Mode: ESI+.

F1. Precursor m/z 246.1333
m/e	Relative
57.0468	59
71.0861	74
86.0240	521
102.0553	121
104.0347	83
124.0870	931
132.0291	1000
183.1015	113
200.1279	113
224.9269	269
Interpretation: Likely formula C11H19NO5 ([M+H]+, ion C11H20NO5+). Eluted at 117 s.
Chance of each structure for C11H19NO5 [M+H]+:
  CCCCCC(=O)CC(NCC(=O)O)C(=O)O (in silico) 21%
  something else 79%

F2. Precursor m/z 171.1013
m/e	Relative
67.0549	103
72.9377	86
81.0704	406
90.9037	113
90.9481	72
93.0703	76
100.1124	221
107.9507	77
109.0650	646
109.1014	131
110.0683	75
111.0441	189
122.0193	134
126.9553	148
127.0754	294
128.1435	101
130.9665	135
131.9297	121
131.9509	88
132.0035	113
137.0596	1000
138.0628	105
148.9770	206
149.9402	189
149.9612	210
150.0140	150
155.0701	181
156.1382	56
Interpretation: Likely formula C9H14O3 ([M+H]+, ion C9H15O3+). Eluted at 86 s.

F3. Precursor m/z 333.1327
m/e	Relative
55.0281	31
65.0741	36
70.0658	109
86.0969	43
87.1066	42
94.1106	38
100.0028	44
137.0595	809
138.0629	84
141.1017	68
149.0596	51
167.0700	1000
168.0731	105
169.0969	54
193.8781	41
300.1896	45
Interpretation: Unknown. Eluted at 131 s.

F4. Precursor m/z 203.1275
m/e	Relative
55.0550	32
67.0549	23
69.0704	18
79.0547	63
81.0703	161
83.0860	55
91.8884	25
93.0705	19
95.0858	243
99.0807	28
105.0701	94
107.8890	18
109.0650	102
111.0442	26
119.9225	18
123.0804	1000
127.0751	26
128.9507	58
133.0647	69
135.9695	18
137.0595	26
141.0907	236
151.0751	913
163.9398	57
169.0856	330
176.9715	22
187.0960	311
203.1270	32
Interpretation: Ion formula C10H19O4+; adduct and structure open. Eluted at 133 s.

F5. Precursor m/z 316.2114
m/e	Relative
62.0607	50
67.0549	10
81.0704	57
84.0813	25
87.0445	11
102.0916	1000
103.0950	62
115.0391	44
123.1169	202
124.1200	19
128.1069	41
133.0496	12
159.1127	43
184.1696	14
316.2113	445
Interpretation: Likely formula C16H29NO5 ([M+H]+, ion C16H30NO5+). Eluted at 127 s.
Chance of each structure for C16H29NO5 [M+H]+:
  COC(=O)CCC(=O)OCCN1C(C)(C)CC(O)CC1(C)C 11%
  CC1(C)CC(OC(=O)CCCC(=O)O)CC(C)(C)N1CCO (in silico) 3%
  COC(=O)CCC(=O)OC1CC(C)(C)N(CCO)C(C)(C)C1 (in silico) 3%
  something else 83%

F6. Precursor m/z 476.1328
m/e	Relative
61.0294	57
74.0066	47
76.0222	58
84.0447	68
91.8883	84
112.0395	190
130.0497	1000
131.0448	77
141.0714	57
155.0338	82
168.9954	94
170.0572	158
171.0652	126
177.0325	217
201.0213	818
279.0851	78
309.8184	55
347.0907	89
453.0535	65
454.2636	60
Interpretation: Likely formula C18H25N3O10S ([M+H]+, ion C18H26N3O10S+). Class: Carboxylic acids and derivatives. Eluted at 120 s.

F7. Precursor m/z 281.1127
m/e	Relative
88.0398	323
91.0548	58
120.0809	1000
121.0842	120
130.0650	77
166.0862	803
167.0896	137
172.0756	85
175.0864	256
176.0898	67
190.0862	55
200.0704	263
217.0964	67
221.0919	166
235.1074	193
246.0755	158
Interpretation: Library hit: Asp-Phe; C13H16N2O5; [M+H]+; C(C(=O)O)C(N)C(O)=NC(Cc1ccccc1)C(=O)O. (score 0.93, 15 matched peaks). Eluted at 67 s.

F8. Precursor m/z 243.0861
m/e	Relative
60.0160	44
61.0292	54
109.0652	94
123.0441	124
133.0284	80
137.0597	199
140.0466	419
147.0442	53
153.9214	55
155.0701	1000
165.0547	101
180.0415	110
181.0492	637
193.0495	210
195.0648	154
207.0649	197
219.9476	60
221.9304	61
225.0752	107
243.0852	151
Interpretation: Likely formula C11H14O6 ([M+H]+, ion C11H15O6+). Class: Organooxygen compounds. Eluted at 79 s.
Chance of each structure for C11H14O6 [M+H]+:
  2,3-dihydroxy-1-(4-hydroxy-3,5-dimethoxyphenyl)propan-1-one, COc1cc(C(=O)C(O)CO)cc(OC)c1O 48%
  methyl 2-hydroxy-2-(4-hydroxy-3,5-dimethoxyphenyl)acetate, COC(=O)C(O)c1cc(OC)c(O)c(OC)c1 4%
  something else 48%

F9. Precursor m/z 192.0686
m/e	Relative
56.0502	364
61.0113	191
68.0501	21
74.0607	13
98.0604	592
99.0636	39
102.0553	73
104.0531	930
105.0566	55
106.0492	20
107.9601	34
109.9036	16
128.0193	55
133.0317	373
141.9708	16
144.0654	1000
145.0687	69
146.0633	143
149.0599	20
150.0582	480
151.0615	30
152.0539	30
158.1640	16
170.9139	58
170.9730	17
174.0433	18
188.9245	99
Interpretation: C7H13NO3S, seen as [M+H]+. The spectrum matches N-acetyl-dl-methionine, CSCCC(NC(C)=O)C(=O)O (MSI level 2). The isomer CCCC(=O)NC(CS)C(=O)O fits about as well. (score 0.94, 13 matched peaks). Eluted at 68 s.

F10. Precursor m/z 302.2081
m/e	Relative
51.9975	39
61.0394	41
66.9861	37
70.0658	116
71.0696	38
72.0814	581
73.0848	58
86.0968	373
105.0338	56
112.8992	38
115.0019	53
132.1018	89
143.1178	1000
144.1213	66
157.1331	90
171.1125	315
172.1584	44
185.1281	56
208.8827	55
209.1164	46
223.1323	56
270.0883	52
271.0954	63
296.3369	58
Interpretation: Likely formula C14H27N3O4 ([M+H]+, ion C14H28N3O4+). Eluted at 130 s.
Chance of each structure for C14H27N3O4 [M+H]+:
  Ala-Val-Ile, CCC(C)C(NC(=O)C(NC(=O)C(C)N)C(C)C)C(=O)O 17%
  Ala-Val-Leu, CC(C)CC(NC(=O)C(NC(=O)C(C)N)C(C)C)C(=O)O 12%
  something else 71%

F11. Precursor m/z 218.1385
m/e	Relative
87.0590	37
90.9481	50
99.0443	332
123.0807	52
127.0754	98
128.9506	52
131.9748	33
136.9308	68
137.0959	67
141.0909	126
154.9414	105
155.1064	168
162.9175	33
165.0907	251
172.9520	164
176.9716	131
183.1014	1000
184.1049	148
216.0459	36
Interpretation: Likely formula C10H16O4 ([M+NH4]+, ion C10H20NO4+). Eluted at 95 s.
Chance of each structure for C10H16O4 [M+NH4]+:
  6,9-dioxo-decanoic acid, CC(=O)CCC(=O)CCCCC(=O)O 17%
  something else 83%

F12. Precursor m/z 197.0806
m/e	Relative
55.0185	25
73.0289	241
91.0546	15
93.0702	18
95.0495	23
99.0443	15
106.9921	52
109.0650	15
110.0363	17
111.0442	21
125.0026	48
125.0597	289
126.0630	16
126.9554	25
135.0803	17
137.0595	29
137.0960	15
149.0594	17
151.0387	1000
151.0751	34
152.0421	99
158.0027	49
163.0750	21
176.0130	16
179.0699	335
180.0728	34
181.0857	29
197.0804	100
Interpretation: Likely formula C10H12O4 ([M+H]+, ion C10H13O4+). Eluted at 131 s.
Chance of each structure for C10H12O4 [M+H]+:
  beta-Hydroxypropiovanillone, COc1cc(C(=O)CCO)ccc1O 12%
  something else 88%

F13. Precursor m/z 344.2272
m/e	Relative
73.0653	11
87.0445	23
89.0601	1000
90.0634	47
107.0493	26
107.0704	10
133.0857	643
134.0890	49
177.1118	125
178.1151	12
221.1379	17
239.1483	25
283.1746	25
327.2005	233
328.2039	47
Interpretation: [M+NH4]+ of C14H30O8: heptaethylene glycol, OCCOCCOCCOCCOCCOCCOCCO. Eluted at 133 s.
Chance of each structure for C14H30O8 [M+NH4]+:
  heptaethylene glycol, OCCOCCOCCOCCOCCOCCOCCO 96%
  something else 4%

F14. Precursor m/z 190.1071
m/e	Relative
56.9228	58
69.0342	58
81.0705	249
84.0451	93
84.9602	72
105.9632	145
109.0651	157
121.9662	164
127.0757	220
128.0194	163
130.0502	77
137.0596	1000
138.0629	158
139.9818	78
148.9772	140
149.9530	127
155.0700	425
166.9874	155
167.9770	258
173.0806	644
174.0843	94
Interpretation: Likely formula C8H12O4 ([M+NH4]+, ion C8H16NO4+). Eluted at 85 s.

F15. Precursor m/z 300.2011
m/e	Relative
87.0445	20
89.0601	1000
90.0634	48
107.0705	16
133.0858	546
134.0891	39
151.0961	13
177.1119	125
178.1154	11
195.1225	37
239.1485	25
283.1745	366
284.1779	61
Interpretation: [M+NH4]+ of C12H26O7: Hexaethylene glycol, OCCOCCOCCOCCOCCOCCO. Eluted at 115 s.
Chance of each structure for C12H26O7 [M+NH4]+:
  Hexaethylene glycol, OCCOCCOCCOCCOCCOCCO 94%
  something else 6%

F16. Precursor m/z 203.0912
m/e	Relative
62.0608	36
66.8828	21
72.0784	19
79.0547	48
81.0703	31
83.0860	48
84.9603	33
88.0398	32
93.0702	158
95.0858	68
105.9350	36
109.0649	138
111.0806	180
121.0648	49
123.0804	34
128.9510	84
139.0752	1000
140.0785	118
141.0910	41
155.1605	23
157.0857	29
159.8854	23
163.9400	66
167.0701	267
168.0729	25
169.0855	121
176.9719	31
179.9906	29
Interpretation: Likely formula C9H14O5 ([M+H]+, ion C9H15O5+). Eluted at 123 s.

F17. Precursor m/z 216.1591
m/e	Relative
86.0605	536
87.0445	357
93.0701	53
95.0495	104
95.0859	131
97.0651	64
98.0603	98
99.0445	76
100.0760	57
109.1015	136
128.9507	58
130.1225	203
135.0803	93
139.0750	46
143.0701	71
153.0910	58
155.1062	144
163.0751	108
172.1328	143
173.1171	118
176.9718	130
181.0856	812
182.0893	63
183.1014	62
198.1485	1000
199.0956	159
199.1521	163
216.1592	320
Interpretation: Likely formula C11H21NO3 ([M+H]+, ion C11H22NO3+). Eluted at 132 s.

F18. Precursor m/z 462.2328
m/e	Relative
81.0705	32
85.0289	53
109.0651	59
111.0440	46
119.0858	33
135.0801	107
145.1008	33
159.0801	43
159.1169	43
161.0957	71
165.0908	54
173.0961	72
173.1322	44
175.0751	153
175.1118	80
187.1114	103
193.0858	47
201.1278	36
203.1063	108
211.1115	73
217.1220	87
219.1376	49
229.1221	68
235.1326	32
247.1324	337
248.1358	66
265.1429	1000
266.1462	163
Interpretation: Likely formula C21H32O10 ([M+NH4]+, ion C21H36NO10+). Eluted at 114 s.
Chance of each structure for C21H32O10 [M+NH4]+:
  dihydrophaseic acid 4-O-glucoside, CC(C=CC1(O)C2(C)COC1(C)CC(OC1OC(CO)C(O)C(O)C1O)C2)=CC(=O)O 28%
  CC1C2(OC3OC(CO)C(O)C(O)C3O)CC34CC(=O)OC3(CC(O)C4C)C1(C)CO2 5%
  something else 67%

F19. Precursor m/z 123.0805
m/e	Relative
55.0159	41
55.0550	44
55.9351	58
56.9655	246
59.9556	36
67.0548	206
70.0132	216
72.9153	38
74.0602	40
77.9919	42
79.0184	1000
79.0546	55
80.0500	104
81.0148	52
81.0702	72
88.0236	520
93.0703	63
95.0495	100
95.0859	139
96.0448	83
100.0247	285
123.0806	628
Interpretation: Likely formula C8H10O ([M+H]+, ion C8H11O+). Eluted at 81 s.

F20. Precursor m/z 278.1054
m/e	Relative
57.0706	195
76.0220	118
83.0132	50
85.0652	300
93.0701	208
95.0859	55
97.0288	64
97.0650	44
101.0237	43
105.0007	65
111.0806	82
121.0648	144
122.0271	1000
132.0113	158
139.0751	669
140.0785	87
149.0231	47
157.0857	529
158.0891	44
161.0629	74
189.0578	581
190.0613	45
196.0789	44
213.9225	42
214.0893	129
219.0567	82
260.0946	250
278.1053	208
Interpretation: Likely formula C11H19NO5S ([M+H]+, ion C11H20NO5S+). Eluted at 129 s.

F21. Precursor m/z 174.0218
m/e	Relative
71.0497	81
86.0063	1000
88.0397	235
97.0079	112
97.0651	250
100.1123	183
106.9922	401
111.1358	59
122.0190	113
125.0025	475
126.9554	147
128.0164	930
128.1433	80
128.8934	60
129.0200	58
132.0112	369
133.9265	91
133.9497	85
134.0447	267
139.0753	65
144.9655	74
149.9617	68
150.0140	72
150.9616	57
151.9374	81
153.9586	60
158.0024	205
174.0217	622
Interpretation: Ion formula C6H8NO3S+; adduct and structure open. Eluted at 78 s.
Chance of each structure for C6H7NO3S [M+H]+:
  CC(=O)C1=NC(C(=O)O)CS1 (in silico) 15%
  7-oxo-4-thia-1-azabicyclo[3.2.0]heptane-2-carboxylic acid, O=C(O)C1CSC2CC(=O)N21 7%
  something else 78%

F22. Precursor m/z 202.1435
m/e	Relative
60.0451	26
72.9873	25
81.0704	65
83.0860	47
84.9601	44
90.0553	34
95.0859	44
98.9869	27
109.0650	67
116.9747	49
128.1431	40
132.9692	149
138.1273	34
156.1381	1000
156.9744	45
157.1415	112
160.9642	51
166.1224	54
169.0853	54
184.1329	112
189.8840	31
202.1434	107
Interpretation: Ion formula C10H20NO3+; adduct and structure open. Eluted at 119 s.

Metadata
Sample origin: Homo sapiens
Instrument: Q Exactive
Study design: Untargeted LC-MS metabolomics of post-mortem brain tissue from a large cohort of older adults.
Material: brain tissue
Study: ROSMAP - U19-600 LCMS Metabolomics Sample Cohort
